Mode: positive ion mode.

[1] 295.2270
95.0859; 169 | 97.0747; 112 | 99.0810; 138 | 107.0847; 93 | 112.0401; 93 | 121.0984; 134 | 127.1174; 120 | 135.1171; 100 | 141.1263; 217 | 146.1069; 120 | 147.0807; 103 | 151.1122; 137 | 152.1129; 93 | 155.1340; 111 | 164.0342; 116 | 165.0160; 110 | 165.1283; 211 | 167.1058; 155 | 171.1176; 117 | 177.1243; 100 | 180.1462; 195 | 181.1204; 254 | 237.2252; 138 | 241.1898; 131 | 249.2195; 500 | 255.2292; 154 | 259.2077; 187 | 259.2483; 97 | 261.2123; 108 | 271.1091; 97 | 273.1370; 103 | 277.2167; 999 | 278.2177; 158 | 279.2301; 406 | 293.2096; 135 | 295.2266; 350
The ion is C18H31O3+. Confidence 1.00. Eluted at 6.0 min.
Fragment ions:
  m/z 95.0859 C7H11+
  m/z 99.0810 C6H11O+
  m/z 107.0847 C8H11+
  m/z 135.1171 C10H15+
  m/z 141.1263 C9H17O+
  m/z 147.0807 C10H11O+
  m/z 151.1122 C10H15O+
  m/z 165.1283 C11H17O+
  m/z 167.1058 C10H15O2+
  m/z 249.2195 C17H29O+ loss of CH2O2
  m/z 259.2077 C18H27O+ loss of 2 H2O
  m/z 277.2167 C18H29O2+ loss of H2O
  m/z 295.2266 C18H31O3+ (precursor)

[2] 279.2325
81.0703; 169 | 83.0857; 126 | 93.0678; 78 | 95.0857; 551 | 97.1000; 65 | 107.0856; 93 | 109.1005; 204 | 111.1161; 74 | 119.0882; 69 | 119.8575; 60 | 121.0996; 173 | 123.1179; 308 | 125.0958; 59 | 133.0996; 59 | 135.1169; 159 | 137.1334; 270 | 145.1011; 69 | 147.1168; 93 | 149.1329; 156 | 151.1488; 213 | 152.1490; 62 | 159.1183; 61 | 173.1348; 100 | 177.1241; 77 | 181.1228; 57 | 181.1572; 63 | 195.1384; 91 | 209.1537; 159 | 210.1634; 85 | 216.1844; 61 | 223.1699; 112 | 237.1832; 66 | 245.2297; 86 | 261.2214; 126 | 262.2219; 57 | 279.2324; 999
The ion is C18H31O2+. Confidence 1.00. Eluted at 6.1 min.
Fragment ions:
  m/z 81.0703 C6H9+
  m/z 83.0857 C6H11+
  m/z 95.0857 C7H11+
  m/z 97.1000 C7H13+
  m/z 107.0856 C8H11+
  m/z 109.1005 C8H13+
  m/z 111.1161 C8H15+
  m/z 123.1179 C9H15+
  m/z 125.0958 C8H13O+
  m/z 135.1169 C10H15+
  m/z 137.1334 C10H17+
  m/z 145.1011 C11H13+
  m/z 147.1168 C11H15+
  m/z 149.1329 C11H17+
  m/z 151.1488 C11H19+
  m/z 181.1228 C11H17O2+ loss of C7H14
  m/z 181.1572 C12H21O+ loss of C6H10O
  m/z 195.1384 C12H19O2+ loss of C6H12
  m/z 209.1537 C13H21O2+ loss of C5H10
  m/z 223.1699 C14H23O2+ loss of C4H8
  m/z 237.1832 C15H25O2+ loss of C3H6
  m/z 261.2214 C18H29O+ loss of H2O
  m/z 279.2324 C18H31O2+ (precursor)

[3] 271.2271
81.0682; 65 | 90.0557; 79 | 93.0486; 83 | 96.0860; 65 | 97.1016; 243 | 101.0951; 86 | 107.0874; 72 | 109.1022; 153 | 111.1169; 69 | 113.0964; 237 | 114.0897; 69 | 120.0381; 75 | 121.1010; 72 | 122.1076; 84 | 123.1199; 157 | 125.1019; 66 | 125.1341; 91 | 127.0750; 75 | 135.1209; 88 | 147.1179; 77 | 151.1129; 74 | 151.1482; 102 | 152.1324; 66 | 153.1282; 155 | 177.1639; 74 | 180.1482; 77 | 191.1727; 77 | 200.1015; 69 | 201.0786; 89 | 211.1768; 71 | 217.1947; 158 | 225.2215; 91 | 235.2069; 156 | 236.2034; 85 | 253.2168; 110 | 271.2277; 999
The ion is C16H31O3+. Confidence 0.91. Eluted at 6.0 min.
Fragment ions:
  m/z 97.1016 C7H13+
  m/z 101.0951 C6H13O+
  m/z 109.1022 C8H13+
  m/z 111.1169 C8H15+
  m/z 113.0964 C7H13O+
  m/z 121.1010 C9H13+
  m/z 125.1341 C9H17+
  m/z 127.0750 C7H11O2+
  m/z 147.1179 C11H15+
  m/z 151.1482 C11H19+
  m/z 153.1282 C10H17O+
  m/z 177.1639 C13H21+ loss of C3H10O3
  m/z 217.1947 C16H25+ loss of 3 H2O
  m/z 225.2215 C15H29O+ loss of CH2O2
  m/z 235.2069 C16H27O+ loss of 2 H2O
  m/z 253.2168 C16H29O2+ loss of H2O
  m/z 271.2277 C16H31O3+ (precursor)

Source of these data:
Organism: Homo sapiens
Instrument: maXis (Bruker Daltonics maXis series)
Preparation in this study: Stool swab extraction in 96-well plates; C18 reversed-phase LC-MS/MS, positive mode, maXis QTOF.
Material: human stool
Title: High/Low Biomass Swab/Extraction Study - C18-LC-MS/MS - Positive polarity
